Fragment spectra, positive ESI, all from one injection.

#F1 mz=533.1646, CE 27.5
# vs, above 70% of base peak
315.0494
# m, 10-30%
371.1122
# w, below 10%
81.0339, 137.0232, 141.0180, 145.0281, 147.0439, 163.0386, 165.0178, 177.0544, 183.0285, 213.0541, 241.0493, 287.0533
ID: Likely formula C26H28O12 ([M+H]+, ion C26H29O12+).
Peaks:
  371.1122: C20H19O7+
  315.0494: C16H11O7+
  137.0232: C7H5O3+

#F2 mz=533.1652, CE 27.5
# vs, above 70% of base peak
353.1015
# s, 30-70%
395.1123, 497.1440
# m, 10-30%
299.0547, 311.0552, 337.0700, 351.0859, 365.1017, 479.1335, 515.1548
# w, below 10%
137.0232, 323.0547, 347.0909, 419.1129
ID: Likely formula C26H28O12 ([M+H]+, ion C26H29O12+).
Peaks:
  515.1548: C26H27O11+ loss of H2O
  497.1440: C26H25O10+ loss of 2 H2O
  479.1335: C26H23O9+ loss of 3 H2O
  419.1129: C24H19O7+
  395.1123: C22H19O7+
  365.1017: C21H17O6+
  353.1015: C20H17O6+
  351.0859: C20H15O6+
  337.0700: C19H13O6+
  323.0547: C18H11O6+
  311.0552: C17H11O6+
  299.0547: C16H11O6+
  137.0232: C7H5O3+

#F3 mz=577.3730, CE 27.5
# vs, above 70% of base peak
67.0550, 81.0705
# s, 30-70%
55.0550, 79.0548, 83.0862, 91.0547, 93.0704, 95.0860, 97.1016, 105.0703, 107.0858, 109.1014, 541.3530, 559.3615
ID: The ion is C33H53O8+.
Peaks:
  559.3615: C33H51O7+ loss of H2O
  541.3530: C33H49O6+ loss of 2 H2O
  109.1014: C8H13+
  107.0858: C8H11+
  105.0703: C8H9+
  97.1016: C7H13+
  95.0860: C7H11+
  93.0704: C7H9+
  91.0547: C7H7+
  83.0862: C6H11+
  81.0705: C6H9+
  79.0548: C6H7+
  67.0550: C5H7+
  55.0550: C4H7+

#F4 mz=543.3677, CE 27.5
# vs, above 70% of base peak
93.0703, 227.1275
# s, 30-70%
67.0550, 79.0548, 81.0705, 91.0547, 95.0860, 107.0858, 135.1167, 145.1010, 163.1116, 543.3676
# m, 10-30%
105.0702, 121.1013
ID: The ion is C33H51O6+.
Peaks:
  543.3676: C33H51O6+ (precursor)
  227.1275: C12H19O4+
  163.1116: C11H15O+
  145.1010: C11H13+
  135.1167: C10H15+
  121.1013: C9H13+
  107.0858: C8H11+
  105.0702: C8H9+
  95.0860: C7H11+
  93.0703: C7H9+
  91.0547: C7H7+
  81.0705: C6H9+
  79.0548: C6H7+
  67.0550: C5H7+

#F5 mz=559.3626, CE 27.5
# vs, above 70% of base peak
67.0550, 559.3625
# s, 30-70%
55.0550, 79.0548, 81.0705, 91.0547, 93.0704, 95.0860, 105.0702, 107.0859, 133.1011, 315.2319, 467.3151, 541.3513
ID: The ion is C33H51O7+.
Peaks:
  559.3625: C33H51O7+ (precursor)
  541.3513: C33H49O6+ loss of H2O
  467.3151: C30H43O4+ loss of C3H8O3
  315.2319: C21H31O2+
  133.1011: C10H13+
  107.0859: C8H11+
  105.0702: C8H9+
  95.0860: C7H11+
  93.0704: C7H9+
  91.0547: C7H7+
  81.0705: C6H9+
  79.0548: C6H7+
  67.0550: C5H7+
  55.0550: C4H7+

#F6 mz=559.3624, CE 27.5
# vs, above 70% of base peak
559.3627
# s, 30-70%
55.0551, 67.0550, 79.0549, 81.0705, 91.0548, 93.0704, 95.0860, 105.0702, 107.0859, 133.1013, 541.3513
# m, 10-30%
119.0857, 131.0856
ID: The ion is C33H51O7+.
Peaks:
  559.3627: C33H51O7+ (precursor)
  541.3513: C33H49O6+ loss of H2O
  133.1013: C10H13+
  131.0856: C10H11+
  119.0857: C9H11+
  107.0859: C8H11+
  105.0702: C8H9+
  95.0860: C7H11+
  93.0704: C7H9+
  91.0548: C7H7+
  81.0705: C6H9+
  79.0549: C6H7+
  67.0550: C5H7+
  55.0551: C4H7+

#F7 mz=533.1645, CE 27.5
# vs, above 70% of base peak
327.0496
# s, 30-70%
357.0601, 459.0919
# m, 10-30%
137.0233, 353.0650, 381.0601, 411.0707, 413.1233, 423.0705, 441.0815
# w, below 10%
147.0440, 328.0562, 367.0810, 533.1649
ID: Likely formula C26H28O12 ([M+H]+, ion C26H29O12+).
Peaks:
  533.1649: C26H29O12+ (precursor)
  459.0919: C22H19O11+ loss of C4H10O
  413.1233: C22H21O8+
  367.0810: C20H15O7+
  357.0601: C18H13O8+
  353.0650: C19H13O7+
  327.0496: C17H11O7+
  147.0440: C9H7O2+
  137.0233: C7H5O3+

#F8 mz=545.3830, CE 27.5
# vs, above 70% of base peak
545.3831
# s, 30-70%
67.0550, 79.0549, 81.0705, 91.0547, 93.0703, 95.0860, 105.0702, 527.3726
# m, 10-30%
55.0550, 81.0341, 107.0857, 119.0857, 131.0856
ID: The ion is C33H53O6+.
Peaks:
  545.3831: C33H53O6+ (precursor)
  527.3726: C33H51O5+ loss of H2O
  131.0856: C10H11+
  119.0857: C9H11+
  107.0857: C8H11+
  105.0702: C8H9+
  95.0860: C7H11+
  93.0703: C7H9+
  91.0547: C7H7+
  81.0705: C6H9+
  81.0341: C5H5O+
  79.0549: C6H7+
  67.0550: C5H7+
  55.0550: C4H7+

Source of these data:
Source given for the study: Cyperus rotundus
Mass spectrometer: Q Exactive
Data set: Reference metabolome of Cyperus rotundus, several tissues, redundant spectra removed
